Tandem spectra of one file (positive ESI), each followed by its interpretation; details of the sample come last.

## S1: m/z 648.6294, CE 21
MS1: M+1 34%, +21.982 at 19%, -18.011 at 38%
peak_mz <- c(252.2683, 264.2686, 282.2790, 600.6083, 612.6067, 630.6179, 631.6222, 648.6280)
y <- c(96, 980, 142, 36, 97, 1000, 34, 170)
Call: Lipid: Cer 18:1;O2/24:1 (C42H81NO3, [M+H]+). RT 8.9 min.
Assigned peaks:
- m/z 648.6280 precursor
- m/z 630.6179 C42H80NO2+ (loss of H2O)
- m/z 612.6067 C42H78NO+ (loss of 2 H2O)
- m/z 282.2790 C18H36NO+
- m/z 264.2686 C18H34N+
- m/z 252.2683 C17H34N+

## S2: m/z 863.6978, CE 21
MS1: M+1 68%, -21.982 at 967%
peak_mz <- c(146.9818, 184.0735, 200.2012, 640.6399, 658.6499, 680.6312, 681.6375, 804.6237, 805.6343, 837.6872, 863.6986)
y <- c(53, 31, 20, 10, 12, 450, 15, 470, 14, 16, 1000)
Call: C49H97N2NaO6P+; most likely C49H97N2O6P as [M+Na]+. No structure assigned. Likely class: Sphingolipids. Confidence 0.97. RT 8.9 min.
Assigned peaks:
- m/z 863.6986 precursor
- m/z 804.6237 C46H88NNaO6P+ (loss of C3H9N)
- m/z 680.6312 C44H83NNaO2+
- m/z 200.2012 C12H26NO+
- m/z 146.9818 C2H5NaO4P+

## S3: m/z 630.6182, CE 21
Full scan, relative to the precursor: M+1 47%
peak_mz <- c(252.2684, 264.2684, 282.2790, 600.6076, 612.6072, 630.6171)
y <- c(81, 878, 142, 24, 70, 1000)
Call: The ion is C42H80NO2+. Likely class: Sphingolipids. Confidence 1.00. Possibly an in-source product of S1. RT 8.9 min.
Assigned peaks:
- m/z 630.6171 precursor
- m/z 612.6072 C42H78NO+ (loss of H2O)
- m/z 282.2790 C18H36NO+
- m/z 264.2684 C18H34N+
- m/z 252.2684 C17H34N+

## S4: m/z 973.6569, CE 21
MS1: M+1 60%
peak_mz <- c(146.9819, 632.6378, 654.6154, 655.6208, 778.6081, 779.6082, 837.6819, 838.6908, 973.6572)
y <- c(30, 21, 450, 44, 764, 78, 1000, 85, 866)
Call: Unassigned. RT 8.9 min.

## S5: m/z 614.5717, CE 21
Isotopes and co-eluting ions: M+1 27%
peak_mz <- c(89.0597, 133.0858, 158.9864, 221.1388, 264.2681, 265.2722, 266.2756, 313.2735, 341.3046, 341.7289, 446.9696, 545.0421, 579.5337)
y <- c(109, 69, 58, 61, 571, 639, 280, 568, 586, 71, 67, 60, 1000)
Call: The ion is C37H76NO5+. Likely class: Glycerolipids. Confidence 1.00. RT 8.9 min.
Assigned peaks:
- m/z 579.5337 C37H71O4+ (loss of H2O + NH3)
- m/z 341.3046 C21H41O3+
- m/z 313.2735 C19H37O3+
- m/z 264.2681 C18H34N+

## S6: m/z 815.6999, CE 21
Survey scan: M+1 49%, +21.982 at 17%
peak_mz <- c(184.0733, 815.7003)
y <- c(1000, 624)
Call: C47H96N2O6P+; most likely C47H95N2O6P as [M+H]+. No structure assigned. Likely class: Sphingolipids. Confidence 0.95. RT 8.9 min.
Assigned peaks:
- m/z 815.7003 precursor
- m/z 184.0733 C5H15NO4P+

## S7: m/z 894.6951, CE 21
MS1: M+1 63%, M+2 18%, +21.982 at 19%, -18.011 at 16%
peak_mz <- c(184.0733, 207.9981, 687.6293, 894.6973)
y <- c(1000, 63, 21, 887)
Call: phosphatidylcholine; PC 44:4; C52H96NO8P; [M+H]+. RT 9.0 min.
Assigned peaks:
- m/z 894.6973 precursor
- m/z 184.0733 C5H15NO4P+

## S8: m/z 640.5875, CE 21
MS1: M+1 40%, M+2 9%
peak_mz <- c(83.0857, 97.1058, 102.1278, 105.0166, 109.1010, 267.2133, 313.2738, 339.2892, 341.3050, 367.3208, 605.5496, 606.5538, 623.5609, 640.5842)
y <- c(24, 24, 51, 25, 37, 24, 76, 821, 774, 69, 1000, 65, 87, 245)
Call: Level 3: DG 18:0_18:1 | C39H74O5 | [M+NH4]+. Double-bond positions are not determined. RT 9.0 min.
Assigned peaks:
- m/z 640.5842 precursor
- m/z 623.5609 C39H75O5+ (loss of NH3)
- m/z 605.5496 C39H73O4+ (loss of H2O + NH3)
- m/z 367.3208 C23H43O3+
- m/z 341.3050 C21H41O3+
- m/z 339.2892 C21H39O3+
- m/z 313.2738 C19H37O3+
- m/z 102.1278 C6H16N+

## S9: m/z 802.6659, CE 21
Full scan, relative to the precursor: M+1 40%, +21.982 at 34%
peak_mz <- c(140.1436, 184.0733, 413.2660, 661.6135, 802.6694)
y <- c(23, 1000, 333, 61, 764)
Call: Lipid: PC O-38:1 (C46H92NO7P, [M+H]+). RT 9.0 min.
Assigned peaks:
- m/z 802.6694 precursor
- m/z 661.6135 C43H81O4+
- m/z 413.2660 C19H42O7P+
- m/z 184.0733 C5H15NO4P+

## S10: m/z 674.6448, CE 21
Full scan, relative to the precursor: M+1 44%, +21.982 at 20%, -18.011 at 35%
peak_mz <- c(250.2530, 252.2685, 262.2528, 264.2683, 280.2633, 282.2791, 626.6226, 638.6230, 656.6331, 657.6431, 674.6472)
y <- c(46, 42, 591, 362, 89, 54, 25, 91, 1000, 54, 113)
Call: Level 3: Cer 44:3;O2 | C44H83NO3 | [M+H]+. RT 9.0 min.
Assigned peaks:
- m/z 674.6472 precursor
- m/z 656.6331 C44H82NO2+ (loss of H2O)
- m/z 638.6230 C44H80NO+ (loss of 2 H2O)
- m/z 282.2791 C18H36NO+
- m/z 280.2633 C18H34NO+
- m/z 264.2683 C18H34N+
- m/z 262.2528 C18H32N+
- m/z 252.2685 C17H34N+
- m/z 250.2530 C17H32N+

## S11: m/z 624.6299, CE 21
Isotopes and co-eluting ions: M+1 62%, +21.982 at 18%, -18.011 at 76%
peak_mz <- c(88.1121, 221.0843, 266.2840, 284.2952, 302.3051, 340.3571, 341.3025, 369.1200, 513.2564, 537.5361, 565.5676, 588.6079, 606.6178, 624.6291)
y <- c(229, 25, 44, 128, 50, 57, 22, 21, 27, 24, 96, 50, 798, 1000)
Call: C40H81NO3, [M+H]+: Cer 40:0;O2 or an isomer (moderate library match). Sum composition; the individual chains are not resolved. Belongs to ceramide. RT 9.0 min.
Assigned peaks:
- m/z 624.6291 precursor
- m/z 606.6178 C40H80NO2+ (loss of H2O)
- m/z 588.6079 C40H78NO+ (loss of 2 H2O)
- m/z 340.3571 C22H46NO+
- m/z 302.3051 C18H40NO2+
- m/z 284.2952 C18H38NO+
- m/z 266.2840 C18H36N+

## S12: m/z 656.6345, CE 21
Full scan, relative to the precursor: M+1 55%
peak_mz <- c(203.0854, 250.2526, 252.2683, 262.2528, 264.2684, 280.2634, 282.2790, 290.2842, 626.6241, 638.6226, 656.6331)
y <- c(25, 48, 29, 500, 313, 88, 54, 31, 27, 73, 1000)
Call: The ion is C44H82NO2+. Confidence 0.98. RT 9.0 min.
Assigned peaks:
- m/z 656.6331 precursor
- m/z 638.6226 C44H80NO+ (loss of H2O)
- m/z 626.6241 C43H80NO+ (loss of CH2O)
- m/z 290.2842 C20H36N+
- m/z 282.2790 C18H36NO+
- m/z 280.2634 C18H34NO+
- m/z 264.2684 C18H34N+
- m/z 262.2528 C18H32N+
- m/z 252.2683 C17H34N+
- m/z 250.2526 C17H32N+

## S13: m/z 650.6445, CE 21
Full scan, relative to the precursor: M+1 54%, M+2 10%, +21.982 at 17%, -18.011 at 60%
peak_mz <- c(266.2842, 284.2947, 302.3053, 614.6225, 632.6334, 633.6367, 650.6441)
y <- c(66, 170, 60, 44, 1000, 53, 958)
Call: The ion is C42H84NO3+. Confidence 1.00. RT 9.1 min.
Assigned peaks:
- m/z 650.6441 precursor
- m/z 632.6334 C42H82NO2+ (loss of H2O)
- m/z 614.6225 C42H80NO+ (loss of 2 H2O)
- m/z 302.3053 C18H40NO2+
- m/z 284.2947 C18H38NO+
- m/z 266.2842 C18H36N+

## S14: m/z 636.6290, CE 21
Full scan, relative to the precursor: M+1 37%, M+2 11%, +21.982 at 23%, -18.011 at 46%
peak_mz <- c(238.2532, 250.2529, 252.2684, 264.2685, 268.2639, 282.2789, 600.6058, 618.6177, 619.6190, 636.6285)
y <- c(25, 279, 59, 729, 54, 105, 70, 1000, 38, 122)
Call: ceramide; Cer 41:1;O2; C41H81NO3; [M+H]+. RT 9.1 min.
Assigned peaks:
- m/z 636.6285 precursor
- m/z 618.6177 C41H80NO2+ (loss of H2O)
- m/z 282.2789 C18H36NO+
- m/z 268.2639 C17H34NO+
- m/z 264.2685 C18H34N+
- m/z 252.2684 C17H34N+
- m/z 250.2529 C17H32N+

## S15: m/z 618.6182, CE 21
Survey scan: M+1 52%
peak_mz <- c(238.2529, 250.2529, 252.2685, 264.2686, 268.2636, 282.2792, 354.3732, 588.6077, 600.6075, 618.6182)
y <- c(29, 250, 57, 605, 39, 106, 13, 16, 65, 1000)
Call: The ion is C41H80NO2+. Confidence 1.00. RT 9.1 min.
Assigned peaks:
- m/z 618.6182 precursor
- m/z 600.6075 C41H78NO+ (loss of H2O)
- m/z 282.2792 C18H36NO+
- m/z 268.2636 C17H34NO+
- m/z 264.2686 C18H34N+
- m/z 252.2685 C17H34N+
- m/z 250.2529 C17H32N+
- m/z 238.2529 C16H32N+

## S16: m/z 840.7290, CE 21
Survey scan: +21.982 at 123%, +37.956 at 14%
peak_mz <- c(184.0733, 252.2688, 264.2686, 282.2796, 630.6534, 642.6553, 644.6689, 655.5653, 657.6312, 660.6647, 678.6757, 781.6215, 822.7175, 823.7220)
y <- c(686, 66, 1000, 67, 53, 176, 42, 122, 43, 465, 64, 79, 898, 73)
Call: hexosylceramide; HexCer 18:1;O2/26:0; C50H97NO8; [M+H]+. RT 9.1 min.
Assigned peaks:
- m/z 822.7175 C50H96NO7+ (loss of H2O)
- m/z 678.6757 C44H88NO3+
- m/z 660.6647 C44H86NO2+
- m/z 644.6689 C44H86NO+
- m/z 642.6553 C44H84NO+
- m/z 630.6534 C43H84NO+
- m/z 282.2796 C18H36NO+
- m/z 264.2686 C18H34N+
- m/z 252.2688 C17H34N+

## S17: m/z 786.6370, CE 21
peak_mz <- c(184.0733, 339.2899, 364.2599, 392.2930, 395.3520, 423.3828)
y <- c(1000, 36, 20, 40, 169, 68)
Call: The ion is C45H89NO7P+. Likely class: Glycerophospholipids. Confidence 0.99. RT 9.1 min.
Assigned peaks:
- m/z 423.3828 C27H51O3+
- m/z 395.3520 C25H47O3+
- m/z 184.0733 C5H15NO4P+

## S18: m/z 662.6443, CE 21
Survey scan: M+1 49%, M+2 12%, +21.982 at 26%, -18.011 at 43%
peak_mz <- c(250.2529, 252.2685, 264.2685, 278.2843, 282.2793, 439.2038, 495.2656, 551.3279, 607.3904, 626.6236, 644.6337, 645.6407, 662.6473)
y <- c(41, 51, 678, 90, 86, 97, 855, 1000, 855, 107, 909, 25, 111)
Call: Head-group and chain ions give ceramide: Cer 18:1;O2/25:1, C43H83NO3, [M+H]+. Double-bond positions are not determined. RT 9.1 min.
Assigned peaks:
- m/z 662.6473 precursor
- m/z 644.6337 C43H82NO2+ (loss of H2O)
- m/z 626.6236 C43H80NO+ (loss of 2 H2O)
- m/z 282.2793 C18H36NO+
- m/z 278.2843 C19H36N+
- m/z 264.2685 C18H34N+
- m/z 252.2685 C17H34N+
- m/z 250.2529 C17H32N+

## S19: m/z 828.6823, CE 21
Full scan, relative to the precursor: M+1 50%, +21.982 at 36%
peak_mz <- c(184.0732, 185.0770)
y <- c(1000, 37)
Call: Lipid: PC O-40:2 (C48H94NO7P, [M+H]+). RT 9.1 min.
Assigned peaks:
- m/z 184.0732 C5H15NO4P+

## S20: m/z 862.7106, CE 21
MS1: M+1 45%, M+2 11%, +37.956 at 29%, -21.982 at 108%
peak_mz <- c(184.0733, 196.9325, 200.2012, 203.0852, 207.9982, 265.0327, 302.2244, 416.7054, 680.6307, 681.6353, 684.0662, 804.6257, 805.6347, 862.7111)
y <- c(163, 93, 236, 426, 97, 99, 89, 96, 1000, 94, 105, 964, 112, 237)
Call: Lipid HexCer 44:1;O2 (C50H97NO8, [M+Na]+); chains and positions are not fixed. This ion alone may not settle the call. Confidence 0.91. RT 9.1 min.
Assigned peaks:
- m/z 862.7111 precursor
- m/z 680.6307 C44H83NNaO2+
- m/z 203.0852 C16H11+
- m/z 200.2012 C12H26NO+

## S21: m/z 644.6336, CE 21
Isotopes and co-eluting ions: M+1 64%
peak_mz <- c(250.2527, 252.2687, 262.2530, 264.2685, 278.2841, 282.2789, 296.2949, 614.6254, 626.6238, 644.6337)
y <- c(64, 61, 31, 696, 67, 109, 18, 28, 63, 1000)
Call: The ion is C43H82NO2+. Likely class: Sphingolipids. Confidence 0.99. RT 9.1 min.
Assigned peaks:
- m/z 644.6337 precursor
- m/z 626.6238 C43H80NO+ (loss of H2O)
- m/z 282.2789 C18H36NO+
- m/z 278.2841 C19H36N+
- m/z 264.2685 C18H34N+
- m/z 262.2530 C18H32N+
- m/z 252.2687 C17H34N+
- m/z 250.2527 C17H32N+

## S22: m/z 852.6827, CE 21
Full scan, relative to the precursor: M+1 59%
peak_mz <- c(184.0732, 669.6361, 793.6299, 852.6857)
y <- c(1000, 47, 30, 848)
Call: Lipid: PC O-42:4 (C50H94NO7P, [M+H]+). RT 9.1 min.
Assigned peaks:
- m/z 852.6857 precursor
- m/z 184.0732 C5H15NO4P+

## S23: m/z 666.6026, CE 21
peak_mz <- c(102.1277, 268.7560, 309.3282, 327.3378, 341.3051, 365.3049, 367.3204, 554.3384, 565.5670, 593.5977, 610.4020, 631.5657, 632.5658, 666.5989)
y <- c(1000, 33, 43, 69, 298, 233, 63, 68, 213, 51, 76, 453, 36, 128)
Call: The ion is C41H80NO5+. Likely class: Glycerolipids. Confidence 1.00. RT 9.2 min.
Assigned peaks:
- m/z 666.5989 precursor
- m/z 631.5657 C41H75O4+ (loss of H2O + NH3)
- m/z 367.3204 C23H43O3+
- m/z 365.3049 C23H41O3+
- m/z 341.3051 C21H41O3+

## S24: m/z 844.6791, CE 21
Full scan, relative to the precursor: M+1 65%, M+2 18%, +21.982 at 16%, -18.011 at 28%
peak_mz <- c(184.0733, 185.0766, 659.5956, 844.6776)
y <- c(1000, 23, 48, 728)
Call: [M+H]+ of PC 40:1, C48H94NO8P (rule-based lipid annotation). Sum composition; the individual chains are not resolved. RT 9.2 min.
Assigned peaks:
- m/z 844.6776 precursor
- m/z 659.5956 C43H79O4+
- m/z 184.0733 C5H15NO4P+

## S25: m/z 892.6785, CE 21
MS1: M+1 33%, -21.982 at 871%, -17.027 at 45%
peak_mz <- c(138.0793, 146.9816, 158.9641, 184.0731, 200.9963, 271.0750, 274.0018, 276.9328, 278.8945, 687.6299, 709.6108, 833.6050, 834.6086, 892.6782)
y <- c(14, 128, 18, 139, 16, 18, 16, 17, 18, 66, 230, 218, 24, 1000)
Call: C50H96NNaO8P+; most likely C50H96NO8P as [M+Na]+. No structure assigned. Likely class: Glycerophospholipids. Confidence 0.94. RT 9.2 min.
Assigned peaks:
- m/z 892.6782 precursor
- m/z 833.6050 C47H87NaO8P+ (loss of C3H9N)
- m/z 687.6299 C45H83O4+
- m/z 146.9816 C2H5NaO4P+

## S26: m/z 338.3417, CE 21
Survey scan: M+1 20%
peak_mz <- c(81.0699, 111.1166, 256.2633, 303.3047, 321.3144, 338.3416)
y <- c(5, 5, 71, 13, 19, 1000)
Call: The ion is C22H44NO+. Confidence 0.98. RT 9.2 min.
Structure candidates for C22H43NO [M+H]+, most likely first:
- 14% N-cyclohexylhexadecanamide, CCCCCCCCCCCCCCCC(=O)NC1CCCCC1
- 86% other
Assigned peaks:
- m/z 338.3416 precursor
- m/z 321.3144 C22H41O+ (loss of NH3)
- m/z 303.3047 C22H39+ (loss of H2O + NH3)
- m/z 256.2633 C16H34NO+ (loss of C6H10)
- m/z 111.1166 C8H15+
- m/z 81.0699 C6H9+

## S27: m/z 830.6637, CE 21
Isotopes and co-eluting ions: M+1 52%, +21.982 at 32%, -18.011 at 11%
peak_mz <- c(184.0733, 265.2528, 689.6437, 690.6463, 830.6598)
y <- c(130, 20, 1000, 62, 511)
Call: The ion is C47H93NO8P+. Likely class: Glycerophospholipids. Confidence 0.99. RT 9.2 min.
Assigned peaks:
- m/z 830.6598 precursor
- m/z 689.6437 C45H85O4+
- m/z 184.0733 C5H15NO4P+

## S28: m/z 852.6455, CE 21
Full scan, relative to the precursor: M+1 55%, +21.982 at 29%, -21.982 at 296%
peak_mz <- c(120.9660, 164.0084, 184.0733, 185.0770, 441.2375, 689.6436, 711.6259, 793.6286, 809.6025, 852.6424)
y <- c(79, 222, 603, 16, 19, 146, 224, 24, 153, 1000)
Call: The ion is C47H92NNaO8P+. Likely class: Glycerophospholipids. Confidence 0.90. RT 9.2 min.
Assigned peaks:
- m/z 852.6424 precursor
- m/z 809.6025 C45H87NaO8P+ (loss of C2H5N)
- m/z 711.6259 C45H84NaO4+
- m/z 164.0084 C2H8NNaO4P+

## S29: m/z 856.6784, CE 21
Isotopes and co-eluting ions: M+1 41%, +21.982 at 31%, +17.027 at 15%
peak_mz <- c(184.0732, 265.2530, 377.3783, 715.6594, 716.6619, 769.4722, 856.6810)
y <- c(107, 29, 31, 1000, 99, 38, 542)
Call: The ion is C49H95NO8P+. Likely class: Glycerophospholipids. Confidence 0.99. RT 9.3 min.
Assigned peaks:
- m/z 856.6810 precursor
- m/z 715.6594 C47H87O4+
- m/z 184.0732 C5H15NO4P+

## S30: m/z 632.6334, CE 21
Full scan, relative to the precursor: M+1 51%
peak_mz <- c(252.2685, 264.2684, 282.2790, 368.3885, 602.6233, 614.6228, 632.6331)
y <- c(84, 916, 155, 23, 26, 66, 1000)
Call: The ion is C42H82NO2+. Likely class: Sphingolipids. Confidence 1.00. RT 9.3 min.
Assigned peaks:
- m/z 632.6331 precursor
- m/z 614.6228 C42H80NO+ (loss of H2O)
- m/z 282.2790 C18H36NO+
- m/z 264.2684 C18H34N+
- m/z 252.2685 C17H34N+

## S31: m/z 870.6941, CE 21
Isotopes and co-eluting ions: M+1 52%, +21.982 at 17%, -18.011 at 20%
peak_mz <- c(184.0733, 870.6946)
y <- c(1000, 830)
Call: C50H97NO8P+; most likely C50H96NO8P as [M+H]+. No structure assigned. Likely class: Glycerophospholipids. Confidence 0.95. RT 9.3 min.
Assigned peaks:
- m/z 870.6946 precursor
- m/z 184.0733 C5H15NO4P+

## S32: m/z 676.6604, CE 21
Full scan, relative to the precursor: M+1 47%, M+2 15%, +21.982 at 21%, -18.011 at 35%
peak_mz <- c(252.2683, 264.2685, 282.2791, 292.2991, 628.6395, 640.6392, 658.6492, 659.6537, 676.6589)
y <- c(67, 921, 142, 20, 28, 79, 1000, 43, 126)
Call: [M+H]+ of Cer 18:1;O2/26:1, C44H85NO3 (rule-based lipid annotation). RT 9.3 min.
Assigned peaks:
- m/z 676.6589 precursor
- m/z 658.6492 C44H84NO2+ (loss of H2O)
- m/z 640.6392 C44H82NO+ (loss of 2 H2O)
- m/z 282.2791 C18H36NO+
- m/z 264.2685 C18H34N+
- m/z 252.2683 C17H34N+

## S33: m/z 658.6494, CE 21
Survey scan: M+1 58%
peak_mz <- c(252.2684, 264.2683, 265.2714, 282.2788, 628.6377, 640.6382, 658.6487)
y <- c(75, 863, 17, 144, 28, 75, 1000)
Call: The ion is C44H84NO2+. Likely class: Sphingolipids. Confidence 1.00. RT 9.3 min.
Assigned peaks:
- m/z 658.6487 precursor
- m/z 640.6382 C44H82NO+ (loss of H2O)
- m/z 282.2788 C18H36NO+
- m/z 264.2683 C18H34N+
- m/z 252.2684 C17H34N+

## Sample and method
Species: Homo sapiens; human cytomegalovirus
Instrument: Thermo Orbitrap Exploris 240
Study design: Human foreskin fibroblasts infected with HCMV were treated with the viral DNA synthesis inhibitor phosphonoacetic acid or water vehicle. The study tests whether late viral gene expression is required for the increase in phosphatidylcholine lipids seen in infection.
Method: positive mode, reversed phase C18
Strain: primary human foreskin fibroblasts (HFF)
Dose: 100 ug/mL
Time: 72 hours post infection
Material: cultured primary fibroblast cells
Treatment: HCMV infection with phosphonoacetic acid
Data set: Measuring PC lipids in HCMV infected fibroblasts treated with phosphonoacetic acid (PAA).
